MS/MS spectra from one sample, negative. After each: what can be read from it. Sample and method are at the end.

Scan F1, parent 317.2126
High (above 30% of base peak)	299.2018 [C20H27O2- (H2O lost)], 317.2123 [precursor]
Mid (5-30%)	300.2055
Low (below 5%)	284.1768
Annotation: Ion formula C20H29O3-; adduct and structure open. Collision energy 27.5.

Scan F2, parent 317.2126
High (above 30% of base peak)	317.2123 [precursor]
Mid (5-30%)	299.2017 [C20H27O2- (H2O lost)], 259.1705 [C17H23O2- (C3H6O lost)]
Low (below 5%)	302.1848, 301.1830, 259.1213, 287.2039, 300.2050, 116.9289, 179.1082 [C11H15O2- (C9H14O lost)], 260.1747, 299.1674, 233.1042, 244.1429, 61.9884
Annotation: Ion formula C20H29O3-; adduct and structure open. Collision energy 27.5.

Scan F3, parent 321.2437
High (above 30% of base peak)	277.2538 [C19H33O- (CO2 lost)], 321.2436 [precursor]
Mid (5-30%)	278.2575
Low (below 5%)	61.9883, 125.0974, 119.9473
Annotation: C20H33O3-; most likely C20H34O3 as [M-H]-. No structure assigned. Collision energy 27.5.
Ranked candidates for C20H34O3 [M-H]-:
- 28% 4-hydroxy-6-pentadecylpyran-2-one, CCCCCCCCCCCCCCCc1cc(O)cc(=O)o1
- 72% something else

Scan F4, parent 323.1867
High (above 30% of base peak)	209.1184 [C12H17O3- (C6H10O2 lost)], 305.1760 [C18H25O4- (H2O lost)]
Mid (5-30%)	305.2124, 107.0505 [C7H7O-], 153.0922 [C9H13O2- (C9H14O3 lost)], 197.1179 [C11H17O3- (C7H10O2 lost)], 323.1861 [precursor], 287.1651 [C18H23O3- (2 H2O lost)], 83.0502 [C5H7O-], 163.1129 [C11H15O- (C7H12O4 lost)], 207.1032 [C12H15O3- (C6H12O2 lost)], 306.1800, 261.1862 [C17H25O2- (CH2O3 lost)], 125.0976 [C8H13O- (C10H14O4 lost)], 135.0821 [C9H11O- (C9H16O4 lost)], 225.1137 [C12H17O4- (C6H10O lost)], 210.1221
Low (below 5%)	59.0137, 125.0611, 165.1283, 176.0844, 97.0659, 279.1969, 121.0298, 109.0659, 95.0505, 178.1003, 71.0503
Annotation: C18H27O5-; most likely C18H28O5 as [M-H]-. No structure assigned. Collision energy 27.5.
Ranked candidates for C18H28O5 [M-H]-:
- 13% CCC=CCC1(O)C(=O)C=CC1(O)CCCCCCCC(=O)O (in silico)
- 87% something else

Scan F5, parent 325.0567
High (above 30% of base peak)	193.0507 [C10H9O4- (C4H4O5 lost)], 134.0376 [C8H6O2-•]
Mid (5-30%)	112.9882, 59.0138, 87.0088 [C3H3O3-], 117.0348 [C8H5O-], 149.0611 [C9H9O2- (C5H4O7 lost)], 119.0504, 194.0536
Low (below 5%)	103.0036, 178.0274, 163.0400, 135.0405, 89.0398 [C7H5-], 69.9083
Annotation: Level 3: related to the [M-H]- ion of feruloyl malate, COc1cc(C=CC(=O)OC(CC(=O)O)C(=O)O)ccc1O, with +O (+15.9949 Da). That gives C14H14O9 ([M-H]-). Suggests an extra oxygen (hydroxylated or oxidized form). The scaffold is a hypothesis. Collision energy 27.5.

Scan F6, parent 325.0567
High (above 30% of base peak)	193.0507 [C10H9O4- (C4H4O5 lost)], 134.0375 [C8H6O2-•]
Mid (5-30%)	119.0504, 163.0402, 59.0139, 112.9883, 87.0088 [C3H3O3-], 117.0348 [C8H5O-], 194.0539, 149.0609 [C9H9O2- (C5H4O7 lost)]
Low (below 5%)	103.0039, 178.0271, 149.0092 [C4H5O6- (C10H8O3 lost)], 135.0411, 89.0397 [C7H5-]
Annotation: Level 3: related to the [M-H]- ion of feruloyl malate, COc1cc(C=CC(=O)OC(CC(=O)O)C(=O)O)ccc1O, with +O (+15.9949 Da). Formula C14H14O9, [M-H]-. Probably an extra oxygen (hydroxylated or oxidized form); the site is not known. Treat the relationship as a lead only. Collision energy 27.5.

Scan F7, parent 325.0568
High (above 30% of base peak)	193.0507 [C10H9O4- (C4H4O5 lost)], 134.0376 [C8H6O2-•]
Mid (5-30%)	112.9882, 59.0139, 87.0088 [C3H3O3-], 117.0348 [C8H5O-], 149.0609 [C9H9O2- (C5H4O7 lost)], 194.0539
Low (below 5%)	178.0276, 103.0037, 135.0407, 163.0400, 89.0398 [C7H5-], 119.0506, 145.0299
Annotation: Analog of feruloyl malate (COc1cc(C=CC(=O)OC(CC(=O)O)C(=O)O)ccc1O); mass difference +15.9949, +O. Ion C14H13O9-, neutral C14H14O9. Probably an extra oxygen (hydroxylated or oxidized form); the site is not known. Treat the relationship as a lead only. Collision energy 27.5.

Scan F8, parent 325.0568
High (above 30% of base peak)	193.0507 [C10H9O4- (C4H4O5 lost)], 134.0375 [C8H6O2-•]
Mid (5-30%)	112.9881, 59.0138, 87.0089 [C3H3O3-], 117.0348 [C8H5O-], 149.0609 [C9H9O2- (C5H4O7 lost)]
Low (below 5%)	103.0039, 149.0091 [C4H5O6- (C10H8O3 lost)], 194.0547, 178.0275, 135.0408, 89.0398 [C7H5-]
Annotation: Level 3: related to the [M-H]- ion of feruloyl malate, COc1cc(C=CC(=O)OC(CC(=O)O)C(=O)O)ccc1O, with +O (+15.9949 Da). Ion C14H13O9-, neutral C14H14O9. Probably an extra oxygen (hydroxylated or oxidized form); the site is not known. The link is tentative. Collision energy 27.5.

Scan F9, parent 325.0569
High (above 30% of base peak)	193.0508 [C10H9O4- (C4H4O5 lost)], 134.0376 [C8H6O2-•]
Mid (5-30%)	59.0138, 112.9882, 87.0088 [C3H3O3-], 117.0348 [C8H5O-], 149.0611 [C9H9O2- (C5H4O7 lost)], 194.0544
Low (below 5%)	103.0038, 149.0092 [C4H5O6- (C10H8O3 lost)], 178.0270, 135.0410
Annotation: Level 3: related to the [M-H]- ion of feruloyl malate, COc1cc(C=CC(=O)OC(CC(=O)O)C(=O)O)ccc1O, with +O (+15.9949 Da). Formula C14H14O9, [M-H]-. Likely change: an extra oxygen (hydroxylated or oxidized form). The link is tentative. Collision energy 27.5.

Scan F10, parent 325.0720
High (above 30% of base peak)	325.0720 [precursor]
Mid (5-30%)	267.0663 [C16H11O4- (C2H2O2 lost)], 296.0688 [C17H12O5-•], 295.0613 [C17H11O5- (CH2O lost)], 279.0663 [C17H11O4- (CH2O2 lost)], 297.0768 [C17H13O5- (CO lost)], 278.0584 [C17H10O4-•], 268.0381 [C15H8O5-•], 223.0762 [C15H11O2- (C3H2O4 lost)]
Low (below 5%)	307.0626 [C18H11O5- (H2O lost)], 235.0766 [C16H11O2- (C2H2O4 lost)], 251.0717 [C16H11O3- (C2H2O3 lost)], 252.0429 [C15H8O4-•], 281.0468 [C16H9O5- (C2H4O lost)], 208.0528 [C14H8O2-•], 299.0926, 193.0507 [C10H9O4- (C8H4O2 lost)], 253.0500 [C15H9O4- (C3H4O2 lost)], 281.0824 [C17H13O4- (CO2 lost)], 239.0363, 265.0511 [C16H9O4- (C2H4O2 lost)], 268.0705, 277.0494, 282.0541, 134.0371, 253.0874 [C16H13O3- (C2O3 lost)], 294.0531, 241.0875 [C15H13O3- (C3O3 lost)]
Annotation: Ion formula C18H13O6-; adduct and structure open. Collision energy 27.5.

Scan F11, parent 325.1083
High (above 30% of base peak)	325.1084 [precursor], 265.0870 [C17H13O3- (C2H4O2 lost)], 293.0823 [C18H13O4- (CH4O lost)], 266.0945 [C17H14O3-•], 237.0924 [C16H13O2- (C3H4O3 lost)], 264.0793 [C17H12O3-•]
Mid (5-30%)	267.1024 [C17H15O3- (C2H2O2 lost)], 292.0746 [C18H12O4-•], 297.1131 [C18H17O4- (CO lost)], 296.1056 [C18H16O4-•], 281.0821 [C17H13O4- (C2H4O lost)], 250.0640 [C16H10O3-•], 236.0838 [C16H12O2-•], 222.0685, 238.0982, 282.0911
Low (below 5%)	281.1182 [C18H17O3- (CO2 lost)], 294.0879, 263.0712 [C17H11O3- (C2H6O2 lost)], 221.0965 [C16H13O- (C3H4O4 lost)], 278.0585, 251.0705, 239.1072 [C16H15O2- (C3H2O3 lost)], 295.0977 [C18H15O4- (CH2O lost)], 249.0925 [C17H13O2- (C2H4O3 lost)], 227.1084 [C15H15O2- (C4H2O3 lost)], 235.0770 [C16H11O2- (C3H6O3 lost)], 224.0836
Annotation: Ion formula C19H17O5-; adduct and structure open. Collision energy 27.5.

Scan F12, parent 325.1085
High (above 30% of base peak)	249.0923 [C17H13O2- (C2H4O3 lost)], 266.0949 [C17H14O3-•]
Mid (5-30%)	237.0924 [C16H13O2- (C3H4O3 lost)], 265.0872 [C17H13O3- (C2H4O2 lost)], 248.0842 [C17H12O2-•], 325.1076 [precursor], 293.0827 [C18H13O4- (CH4O lost)], 250.0955, 267.0998, 281.1188 [C18H17O3- (CO2 lost)]
Low (below 5%)	221.0971 [C16H13O- (C3H4O4 lost)], 233.0604, 223.1125, 236.0845, 59.0137, 193.1022, 234.0688, 211.0762, 222.0685, 238.0961, 265.0620, 267.1404
Annotation: Ion formula C19H17O5-; adduct and structure open. Collision energy 27.5.

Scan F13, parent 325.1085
High (above 30% of base peak)	281.1184 [C18H17O3- (CO2 lost)]
Mid (5-30%)	265.0871 [C17H13O3- (C2H4O2 lost)], 237.0922 [C16H13O2- (C3H4O3 lost)], 282.1219, 266.0935, 325.1082 [precursor], 253.1236 [C17H17O2- (C2O3 lost)]
Low (below 5%)	238.0992, 251.0715
Annotation: Ion formula C19H17O5-; adduct and structure open. Collision energy 27.5.

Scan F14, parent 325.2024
High (above 30% of base peak)	307.1917 [C18H27O4- (H2O lost)], 209.1186 [C12H17O3- (C6H12O2 lost)], 325.2023 [precursor]
Mid (5-30%)	227.1290 [C12H19O4- (C6H10O lost)], 185.1185 [C10H17O3- (C8H12O2 lost)], 197.1185 [C11H17O3- (C7H12O2 lost)], 127.0768 [C7H11O2- (C11H18O3 lost)], 171.1032 [C9H15O3- (C9H14O2 lost)], 199.1341 [C11H19O3- (C7H10O2 lost)], 289.1819 [C18H25O3- (2 H2O lost)], 71.0138 [C3H3O2-], 308.1947, 238.1211, 201.1138 [C10H17O4- (C8H12O lost)], 111.0815 [C7H11O-], 83.0504 [C5H7O-], 84.0218, 210.1224, 155.1079 [C9H15O2- (C9H14O3 lost)]
Low (below 5%)	163.1132 [C11H15O- (C7H14O4 lost)], 178.0999, 256.1314, 125.0971 [C8H13O-], 59.0137, 135.0817, 97.0660, 99.0816, 139.0764
Annotation: C18H29O5-; most likely C18H30O5 as [M-H]-. No structure assigned. Collision energy 27.5.

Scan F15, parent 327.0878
High (above 30% of base peak)	175.0404 [C10H7O3- (C8H8O3 lost)], 160.0167, 150.0324 [C8H6O3-•], 327.0872 [precursor], 161.0246 [C9H5O3- (C9H10O3 lost)]
Mid (5-30%)	132.0223, 183.1386, 123.0453 [C7H7O2-], 151.0398 [C8H7O3- (C10H8O3 lost)], 219.1757, 131.0354 [C5H7O4- (C13H8O2 lost)], 179.1082, 162.1053, 185.1181, 190.0270, 201.1133, 99.0453 [C5H7O2-], 122.0377
Low (below 5%)	115.0767, 59.0140 [C2H3O2-], 177.0200 [C9H5O4- (C9H10O2 lost)], 283.0615, 99.0089, 168.9134, 167.1075, 85.0295, 101.0609, 134.0375
Annotation: C18H15O6-; most likely C18H16O6 as [M-H]-. No structure assigned. Collision energy 27.5.
Ranked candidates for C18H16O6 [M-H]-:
- 15% COc1cc(C=CC(=O)OC=Cc2ccc(O)c(O)c2)ccc1O (in silico)
- 3% COc1cc(C=CC(=O)Oc2ccc(C=O)cc2OC)ccc1O
- 82% something else

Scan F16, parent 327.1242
High (above 30% of base peak)	327.1242 [precursor], 284.1059 [C17H16O4-•]
Mid (5-30%)	253.1238 [C17H17O2- (C2H2O3 lost)], 299.1294 [C18H19O4- (CO lost)], 227.1081 [C15H15O2- (C4H4O3 lost)], 285.1121, 256.1108 [C16H16O3-•], 255.1028 [C16H15O3- (C3H4O2 lost)], 215.1077 [C14H15O2- (C5H4O3 lost)]
Low (below 5%)	257.1182 [C16H17O3- (C3H2O2 lost)], 269.0824 [C16H13O4- (C3H6O lost)], 237.0923 [C16H13O2- (C3H6O3 lost)], 265.1239 [C18H17O2- (CH2O3 lost)], 283.0982 [C17H15O4- (C2H4O lost)], 229.1229 [C15H17O2- (C4H2O3 lost)], 239.1080 [C16H15O2- (C3H4O3 lost)], 281.1189 [C18H17O3- (CH2O2 lost)], 309.1132 [C19H17O4- (H2O lost)], 211.1134 [C15H15O- (C4H4O4 lost)], 87.0087 [C3H3O3-], 238.0992, 254.1279, 283.1345 [C18H19O3- (CO2 lost)], 241.0871 [C15H13O3- (C4H6O2 lost)], 300.1332, 240.1153, 183.1187, 298.1222
Annotation: Ion formula C19H19O5-; adduct and structure open. Collision energy 27.5.

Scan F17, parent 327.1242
High (above 30% of base peak)	327.1242 [precursor]
Mid (5-30%)	298.1213 [C18H18O4-•], 284.1058 [C17H16O4-•], 299.1287 [C18H19O4- (CO lost)], 215.1077 [C14H15O2- (C5H4O3 lost)], 255.1028 [C16H15O3- (C3H4O2 lost)], 227.1080 [C15H15O2- (C4H4O3 lost)], 253.1240 [C17H17O2- (C2H2O3 lost)], 283.0980 [C17H15O4- (C2H4O lost)]
Low (below 5%)	281.1187 [C18H17O3- (CH2O2 lost)], 256.1105 [C16H16O3-•], 285.1115, 265.1240 [C18H17O2- (CH2O3 lost)], 229.1236 [C15H17O2- (C4H2O3 lost)], 257.1186 [C16H17O3- (C3H2O2 lost)], 269.0827 [C16H13O4- (C3H6O lost)], 239.1080 [C16H15O2- (C3H4O3 lost)], 59.0138 [C2H3O2-], 255.1396 [C17H19O2- (C2O3 lost)], 211.1142, 239.1440 [C17H19O- (C2O4 lost)], 267.1389, 300.1321, 94.9252, 309.1143 [C19H17O4- (H2O lost)], 225.1287 [C16H17O- (C3H2O4 lost)], 240.1154, 297.1134 [C18H17O4- (CH2O lost)]
Annotation: Ion formula C19H19O5-; adduct and structure open. Collision energy 27.5.

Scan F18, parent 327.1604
High (above 30% of base peak)	327.1602 [precursor], 267.1392 [C18H19O2- (C2H4O2 lost)]
Mid (5-30%)	253.1235 [C17H17O2- (C3H6O2 lost)], 312.1370 [C19H20O4-•], 268.1432
Low (below 5%)	285.1137 [C17H17O4- (C3H6 lost)], 241.1243 [C16H17O2- (C4H6O2 lost)], 297.1136 [C18H17O4- (C2H6 lost)], 251.1079 [C17H15O2- (C3H8O2 lost)], 254.1279, 267.1078, 311.1301, 252.1137, 295.1331
Annotation: Ion formula C20H23O4-; adduct and structure open. Collision energy 27.5.

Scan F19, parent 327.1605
High (above 30% of base peak)	327.1605 [precursor]
Mid (5-30%)	299.1656 [C19H23O3- (CO lost)], 199.0766 [C13H11O2- (C7H12O2 lost)], 309.1501 [C20H21O3- (H2O lost)], 265.1599 [C19H21O- (CH2O3 lost)], 214.1003 [C14H14O2-•], 266.0951 [C17H14O3-•], 239.1074 [C16H15O2- (C4H8O2 lost)], 85.0660 [C5H9O-], 295.1705
Low (below 5%)	196.0533 [C13H8O2-•], 227.0722 [C14H11O3- (C6H12O lost)], 223.0770 [C15H11O2- (C5H12O2 lost)], 284.1063 [C17H16O4-•], 241.0874 [C15H13O3- (C5H10O lost)], 256.1110 [C16H16O3-•], 300.1699, 242.0937, 213.0562 [C13H9O3- (C7H14O lost)], 238.1007, 267.1017, 61.9883, 213.0924 [C14H13O2- (C6H10O2 lost)], 201.0929 [C13H13O2- (C7H10O2 lost)], 215.1068, 310.1530, 119.9469, 229.1239 [C15H17O2- (C5H6O2 lost)]
Annotation: C20H23O4-; most likely C20H24O4 as [M-H]-. No structure assigned. Collision energy 27.5.
Ranked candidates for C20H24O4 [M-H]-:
- 37% CC(C)c1cc2c(cc1O)C1(C)CCC(=O)C(C)(C)C1=C(O)C2=O
- 6% Bharangin, CC(C)C1=CC2=CC=C3C(C)(C)CC(=O)OC3(C)CC2=C(O)C1=O
- 3% Isobharangin, CC(C)C1=CC2=CC=C3C(C)(CC(=O)C(O)C3(C)C)C2=C(O)C1=O
- 54% something else

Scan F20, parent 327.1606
High (above 30% of base peak)	327.1603 [precursor], 312.1370 [C19H20O4-•], 297.1134 [C18H17O4- (C2H6 lost)]
Mid (5-30%)	171.1029 [C9H15O3- (C11H8O lost)], 155.1080 [C9H15O2- (C11H8O2 lost)], 282.0904, 313.1402, 137.0972 [C9H13O- (C11H10O3 lost)], 84.0217
Low (below 5%)	298.1179, 201.1136 [C10H17O4- (C10H6 lost)], 311.1290, 213.1136, 127.1134
Annotation: C20H23O4-; most likely C20H24O4 as [M-H]-. No structure assigned. Collision energy 27.5.
Ranked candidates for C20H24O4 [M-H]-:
- 43% Guaiacin, COc1cc(C2c3cc(O)c(OC)cc3CC(C)C2C)ccc1O
- 13% CC(C)c1cc2c(cc1O)C1(C)CCC(=O)C(C)(C)C1=C(O)C2=O
- 5% Dihydrodehydrodiisoeugenol, CCCc1cc(OC)c2c(c1)C(C)C(c1ccc(O)c(OC)c1)O2
- 4% CC=Cc1cc(OC)c(O)c(-c2cc(CCC)cc(OC)c2O)c1
- 4% COc1cc(C2(C)CC(C)(C)c3ccc(O)c(OC)c32)ccc1O
- 31% something else

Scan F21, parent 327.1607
High (above 30% of base peak)	295.1342 [C19H19O3- (CH4O lost)], 327.1603 [precursor], 312.1371 [C19H20O4-•]
Mid (5-30%)	296.1392, 280.1104 [C18H16O3-•], 297.1135 [C18H17O4- (C2H6 lost)], 279.1032 [C18H15O3- (C2H8O lost)], 265.0868 [C17H13O3- (C3H10O lost)], 297.1496 [C19H21O3- (CH2O lost)]
Low (below 5%)	311.1293 [C19H19O4- (CH4 lost)], 254.0956, 284.1421, 313.1407, 281.1176, 283.1351, 267.1389, 284.1066, 255.1019, 266.0945
Annotation: C20H23O4-; most likely C20H24O4 as [M-H]-. No structure assigned. Collision energy 27.5.
Ranked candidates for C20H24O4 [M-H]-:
- 20% Aspergiloid H, COC1COC2(O)C(=O)C3=C(CCCC3(C)C)c3ccc(C)c1c32
- 9% Aspergiloid A, COC12OCC(O)c3c(C)ccc(c31)C1=C(C2=O)C(C)(C)CCC1
- 3% COCC(C)C1=C(O)C(=O)c2c(ccc3c2CCCC3(C)C)C1=O (in silico)
- 68% something else

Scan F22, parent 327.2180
High (above 30% of base peak)	327.2179 [precursor], 171.1029 [C9H15O3- (C9H16O2 lost)]
Mid (5-30%)	211.1341 [C12H19O3- (C6H12O2 lost)], 85.0296 [C4H5O2-], 229.1446 [C12H21O4- (C6H10O lost)]
Low (below 5%)	137.0974, 57.0346 [C3H5O-], 97.0661 [C6H9O-], 183.1393 [C11H19O2- (C7H12O3 lost)], 291.1966 [C18H27O3- (2 H2O lost)], 69.0347, 221.1185, 127.1131 [C8H15O-], 97.0293 [C5H5O2-], 201.1136, 125.0973, 193.1234 [C12H17O2- (C6H14O3 lost)], 185.1185 [C10H17O3- (C8H14O2 lost)], 209.1186 [C12H17O3- (C6H14O2 lost)], 239.1294 [C13H19O4- (C5H12O lost)], 309.2078 [C18H29O4- (H2O lost)], 95.0504 [C6H7O-], 155.1078 [C9H15O2- (C9H16O3 lost)], 55.0188, 83.0504, 172.1067, 177.1288 [C12H17O- (C6H14O4 lost)], 165.1289 [C11H17O- (C7H14O4 lost)]
Annotation: [M-H]- of C18H32O5. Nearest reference: FA 18:2;O3; the fit is partial. Collision energy 27.5.
